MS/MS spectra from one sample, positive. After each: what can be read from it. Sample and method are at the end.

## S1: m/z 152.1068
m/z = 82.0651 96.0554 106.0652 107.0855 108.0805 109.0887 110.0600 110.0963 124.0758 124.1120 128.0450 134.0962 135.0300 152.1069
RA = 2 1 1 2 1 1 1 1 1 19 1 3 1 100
label = [C5H8N+ (C4H6O lost)] - - [C8H11+ (CH3NO lost)] [C7H10N+ (C2H4O lost)] - [C6H8NO+ (C3H6 lost)] [C7H12N+ (C2H2O lost)] [C7H10NO+ (C2H4 lost)] [C8H14N+ (CO lost)] - [C9H12N+ (H2O lost)] - [precursor]
Result: The ion is C9H14NO+. Eluted at 0.5 min.

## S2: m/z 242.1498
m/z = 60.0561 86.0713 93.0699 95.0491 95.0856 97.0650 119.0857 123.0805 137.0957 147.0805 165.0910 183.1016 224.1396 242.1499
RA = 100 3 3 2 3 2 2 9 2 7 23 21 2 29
label = - - - - - - - [C8H11O+] - [C10H11O+ (CH9N3O2 lost)] [C10H13O2+ (CH7N3O lost)] [C10H15O3+ (CH5N3 lost)] - [precursor]
Result: C11H20N3O3+; most likely C11H19N3O3 as [M+H]+. No structure assigned. Eluted at 0.7 min.

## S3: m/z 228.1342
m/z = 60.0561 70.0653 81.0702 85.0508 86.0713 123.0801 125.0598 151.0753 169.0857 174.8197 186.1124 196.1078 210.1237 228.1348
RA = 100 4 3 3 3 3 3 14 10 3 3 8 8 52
label = - - - - - - - [C9H11O2+ (CH7N3O lost)] [C9H13O3+ (CH5N3 lost)] - - [C9H14N3O2+ (CH4O lost)] [C10H16N3O2+ (H2O lost)] [precursor]
Result: Tentative composition C10H18N3O3+. Eluted at 0.5 min.

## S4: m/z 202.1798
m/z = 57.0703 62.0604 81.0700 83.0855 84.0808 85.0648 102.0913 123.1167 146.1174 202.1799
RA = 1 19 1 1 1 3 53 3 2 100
label = - [C2H8NO+] [C6H9+] [C6H11+] [C5H10N+ tetrahydropyridinium (piperidine type)] [C5H9O+] [C5H12NO+] [C9H15+ (C2H9NO2 lost)] [C7H16NO2+ (C4H8 lost)] [precursor]
Result: 4-Hydroxy-1-(2-hydroxyethyl)-2,2,6,6-tetramethylpiperidine, C11H23NO2, [M+H]+, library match (level 2). SMILES CC1(C)CC(O)CC(C)(C)N1CCO Regioisomers cannot be ruled out by MS2. Eluted at 0.3 min.

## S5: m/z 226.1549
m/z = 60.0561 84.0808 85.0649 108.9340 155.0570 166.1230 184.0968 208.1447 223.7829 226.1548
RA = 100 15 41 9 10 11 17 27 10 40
label = - [C5H10N+] [C5H9O+] - - [C10H16NO+ (CH4N2O lost)] - [C11H18N3O+ (H2O lost)] - [precursor]
Result: C11H20N3O2+; most likely C11H19N3O2 as [M+H]+. No structure assigned. Eluted at 0.7 min.
Chance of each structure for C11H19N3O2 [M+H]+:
- C=CCCC(=O)NC(=N)NC(=O)CC(C)C: 50%
- none of these: 50%

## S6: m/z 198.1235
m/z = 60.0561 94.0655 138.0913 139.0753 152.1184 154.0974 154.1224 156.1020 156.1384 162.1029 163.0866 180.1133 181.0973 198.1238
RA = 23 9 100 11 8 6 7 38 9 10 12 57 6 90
label = - [C6H8N+] [C8H12NO+ (CH4N2O lost)] [C8H11O2+ (CH5N3 lost)] [C8H14N3+ (CH2O2 lost)] [C7H12N3O+ (C2H4O lost)] - [C8H14NO2+ (CH2N2 lost)] - [C9H12N3+ (2 H2O lost)] [C9H11N2O+ (H2O + NH3 lost)] [C9H14N3O+ (H2O lost)] [C9H13N2O2+ (NH3 lost)] [precursor]
Result: The ion is C9H16N3O2+. Eluted at 0.6 min.

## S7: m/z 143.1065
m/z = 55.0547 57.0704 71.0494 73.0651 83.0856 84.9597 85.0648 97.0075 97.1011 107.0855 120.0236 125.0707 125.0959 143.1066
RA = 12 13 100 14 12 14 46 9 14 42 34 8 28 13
label = [C4H7+ (C4H8O2 lost)] [C4H9+ (C4H6O2 lost)] [C4H7O+ (C4H8O lost)] [C4H9O+ (C4H6O lost)] [C6H11+ (C2H4O2 lost)] - [C5H9O+ (C3H6O lost)] - [C7H13+ (CH2O2 lost)] [C8H11+ (2 H2O lost)] - - [C8H13O+ (H2O lost)] [precursor]
Result: The ion is C8H15O2+. Eluted at 0.7 min.

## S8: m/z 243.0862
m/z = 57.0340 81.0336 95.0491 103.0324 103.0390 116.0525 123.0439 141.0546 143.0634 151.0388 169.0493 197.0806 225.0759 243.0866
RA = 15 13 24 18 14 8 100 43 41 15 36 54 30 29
label = [C3H5O+] [C5H5O+] [C6H7O+] - [C4H7O3+] - [C7H7O2+] [C7H9O3+] - [C8H7O3+ (C3H8O3 lost)] [C8H9O4+ (C3H6O2 lost)] [C10H13O4+ (CH2O2 lost)] [C11H13O5+ (H2O lost)] [precursor]
Result: C11H15O6+; most likely C11H14O6 as [M+H]+. No structure assigned. Eluted at 0.5 min.

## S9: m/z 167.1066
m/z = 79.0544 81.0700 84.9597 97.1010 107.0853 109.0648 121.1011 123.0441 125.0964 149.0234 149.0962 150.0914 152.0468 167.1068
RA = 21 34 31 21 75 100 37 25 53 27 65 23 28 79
label = [C6H7+ (C4H8O2 lost)] [C6H9+ (C4H6O2 lost)] - [C7H13+ (C3H2O2 lost)] [C8H11+ (C2H4O2 lost)] [C7H9O+ (C3H6O lost)] [C9H13+ (CH2O2 lost)] [C7H7O2+ (C3H8 lost)] [C8H13O+ (C2H2O lost)] - [C10H13O+ (H2O lost)] - - [precursor]
Result: The ion is C10H15O2+. Eluted at 0.7 min.

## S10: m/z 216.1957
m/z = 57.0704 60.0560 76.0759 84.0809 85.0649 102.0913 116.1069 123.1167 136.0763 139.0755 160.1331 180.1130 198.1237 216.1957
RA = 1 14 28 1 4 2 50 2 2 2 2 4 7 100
label = - - [C3H10NO+] - [C5H9O+] [C5H12NO+] [C6H14NO+] [C9H15+ (C3H11NO2 lost)] - - - - - [precursor]
Result: C12H26NO2+; most likely C12H25NO2 as [M+H]+. No structure assigned. Eluted at 0.4 min.
Chance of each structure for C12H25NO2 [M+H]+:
- 1-(2-methoxyethyl)-2,2,6,6-tetramethylpiperidin-4-ol, COCCN1C(C)(C)CC(O)CC1(C)C: 16%
- 1-(2-hydroxypropyl)-2,2,6,6-tetramethylpiperidin-4-ol, CC(O)CN1C(C)(C)CC(O)CC1(C)C: 8%
- 1-(3-hydroxypropyl)-2,2,6,6-tetramethylpiperidin-4-ol, CC1(C)CC(O)CC(C)(C)N1CCCO (in silico): 3%
- none of these: 73%

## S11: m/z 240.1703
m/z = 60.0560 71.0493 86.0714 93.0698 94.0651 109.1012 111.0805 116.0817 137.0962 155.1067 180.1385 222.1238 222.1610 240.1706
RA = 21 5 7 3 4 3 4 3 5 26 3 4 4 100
label = - [C4H7O+] [C3H8N3+] [C7H9+] [C6H8N+] [C8H13+] [C7H11O+] [C4H10N3O+] [C9H13O+] [C9H15O2+ (C3H7N3 lost)] [C11H18NO+ (CH4N2O lost)] - - [precursor]
Result: The ion is C12H22N3O2+. Eluted at 0.5 min.

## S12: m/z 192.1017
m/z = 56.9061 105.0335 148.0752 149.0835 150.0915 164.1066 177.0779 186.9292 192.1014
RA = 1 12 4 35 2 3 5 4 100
label = - [C7H5O+ (C4H9NO lost)] [C9H10NO+ (C2H4O lost)] [C9H11NO+•] [C9H12NO+ (C2H2O lost)] [C10H14NO+ (CO lost)] [C10H11NO2+•] - [precursor]
Result: The ion is C11H14NO2+. Eluted at 0.6 min.

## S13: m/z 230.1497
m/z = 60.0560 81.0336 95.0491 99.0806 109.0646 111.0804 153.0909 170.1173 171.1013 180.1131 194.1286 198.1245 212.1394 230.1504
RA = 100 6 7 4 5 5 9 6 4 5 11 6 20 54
label = - [C5H5O+] [C6H7O+] - [C7H9O+] [C7H11O+] [C9H13O2+ (CH7N3O lost)] [C9H16NO2+ (CH4N2O lost)] [C9H15O3+ (CH5N3 lost)] [C9H14N3O+ (CH6O2 lost)] [C10H16N3O+ (2 H2O lost)] [C9H16N3O2+ (CH4O lost)] [C10H18N3O2+ (H2O lost)] [precursor]
Result: C10H20N3O3+; most likely C10H19N3O3 as [M+H]+. No structure assigned. Eluted at 0.5 min.

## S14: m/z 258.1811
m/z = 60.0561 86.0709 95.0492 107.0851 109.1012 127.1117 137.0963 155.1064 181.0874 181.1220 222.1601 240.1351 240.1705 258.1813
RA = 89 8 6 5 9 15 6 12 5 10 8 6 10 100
label = - [C3H8N3+] [C6H7O+] [C8H11+] [C8H13+] [C8H15O+] [C9H13O+] [C9H15O2+] - [C11H17O2+ (CH7N3O lost)] [C12H20N3O+ (2 H2O lost)] - [C12H22N3O2+ (H2O lost)] [precursor]
Result: Tentative composition C12H24N3O3+. Eluted at 0.7 min.

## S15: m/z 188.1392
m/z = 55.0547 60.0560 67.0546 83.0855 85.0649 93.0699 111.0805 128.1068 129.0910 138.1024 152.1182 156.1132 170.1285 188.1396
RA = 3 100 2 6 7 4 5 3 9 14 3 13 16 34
label = - - - [C6H11+] [C5H9O+] - [C7H11O+ (CH7N3O lost)] - [C7H13O2+ (CH5N3 lost)] [C7H12N3+ (CH6O2 lost)] - [C7H14N3O+ (CH4O lost)] [C8H16N3O+ (H2O lost)] [precursor]
Result: C8H18N3O2+; most likely C8H17N3O2 as [M+H]+. No structure assigned. Eluted at 0.5 min.

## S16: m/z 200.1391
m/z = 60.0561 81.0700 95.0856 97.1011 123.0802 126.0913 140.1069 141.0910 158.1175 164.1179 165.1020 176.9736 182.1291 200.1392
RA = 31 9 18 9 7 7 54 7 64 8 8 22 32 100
label = - [C6H9+] [C7H11+] [C7H13+] [C8H11O+ (CH7N3O lost)] [C7H12NO+ (C2H6N2O lost)] [C8H14NO+ (CH4N2O lost)] [C8H13O2+ (CH5N3 lost)] [C8H16NO2+ (CH2N2 lost)] [C9H14N3+ (2 H2O lost)] [C9H13N2O+ (H2O + NH3 lost)] - [C9H16N3O+ (H2O lost)] [precursor]
Result: The ion is C9H18N3O2+. Eluted at 0.5 min.

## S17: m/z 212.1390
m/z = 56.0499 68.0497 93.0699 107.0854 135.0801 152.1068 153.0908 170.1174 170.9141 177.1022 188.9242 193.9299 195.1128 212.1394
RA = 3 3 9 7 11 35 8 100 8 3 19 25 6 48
label = - - [C7H9+] [C8H11+] [C9H11O+ (CH7N3O lost)] [C9H14NO+ (CH4N2O lost)] [C9H13O2+ (CH5N3 lost)] [C9H16NO2+ (CH2N2 lost)] - - - - [C10H15N2O2+ (NH3 lost)] [precursor]
Result: The ion is C10H18N3O2+. Eluted at 0.4 min.

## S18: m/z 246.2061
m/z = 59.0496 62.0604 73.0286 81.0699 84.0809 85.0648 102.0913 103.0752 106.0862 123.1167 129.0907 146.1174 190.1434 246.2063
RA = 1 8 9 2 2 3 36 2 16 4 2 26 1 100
label = - [C2H8NO+] [C3H5O2+] [C6H9+] [C5H10N+] [C5H9O+] [C5H12NO+] [C5H11O2+] [C4H12NO2+] [C9H15+] [C7H13O2+] [C7H16NO2+] - [precursor]
Result: The ion is C13H28NO3+. Eluted at 0.4 min.

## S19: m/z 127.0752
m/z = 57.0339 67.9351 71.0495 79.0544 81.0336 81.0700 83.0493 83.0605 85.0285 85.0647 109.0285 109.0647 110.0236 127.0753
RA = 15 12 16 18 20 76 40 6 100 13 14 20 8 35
label = [C3H5O+ (C4H6O lost)] - [C4H7O+ (C3H4O lost)] [C6H7+ (CH4O2 lost)] [C5H5O+ (C2H6O lost)] [C6H9+ (CH2O2 lost)] [C5H7O+ (C2H4O lost)] - [C4H5O2+ (C3H6 lost)] [C5H9O+ (C2H2O lost)] - [C7H9O+ (H2O lost)] - [precursor]
Result: C7H11O2+; most likely C7H10O2 as [M+H]+. No structure assigned. Eluted at 0.6 min.
Chance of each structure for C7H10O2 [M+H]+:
- 2-oxohept-3-enal, CCCC=CC(=O)C=O: 8%
- 5-propylfuran-3-one, CCCC1=CC(=O)CO1: 6%
- 2-propylbut-2-enedial, CCCC(C=O)=CC=O: 4%
- 4-oxohept-2-enal, CCCC(=O)C=CC=O: 4%
- none of these: 78%

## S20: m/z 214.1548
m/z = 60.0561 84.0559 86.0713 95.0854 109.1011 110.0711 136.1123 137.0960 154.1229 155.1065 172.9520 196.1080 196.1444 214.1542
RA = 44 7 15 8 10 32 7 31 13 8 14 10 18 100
label = - [C3H6N3+] [C3H8N3+] [C7H11+] [C8H13+] [C5H8N3+] [C9H14N+ (CH6N2O2 lost)] [C9H13O+ (CH7N3O lost)] [C9H16NO+ (CH4N2O lost)] [C9H15O2+ (CH5N3 lost)] - - [C10H18N3O+ (H2O lost)] [precursor]
Result: The ion is C10H20N3O2+. Eluted at 0.6 min.

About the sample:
Source given for the study: environmental samples
Acquired on: Q Exactive
Sample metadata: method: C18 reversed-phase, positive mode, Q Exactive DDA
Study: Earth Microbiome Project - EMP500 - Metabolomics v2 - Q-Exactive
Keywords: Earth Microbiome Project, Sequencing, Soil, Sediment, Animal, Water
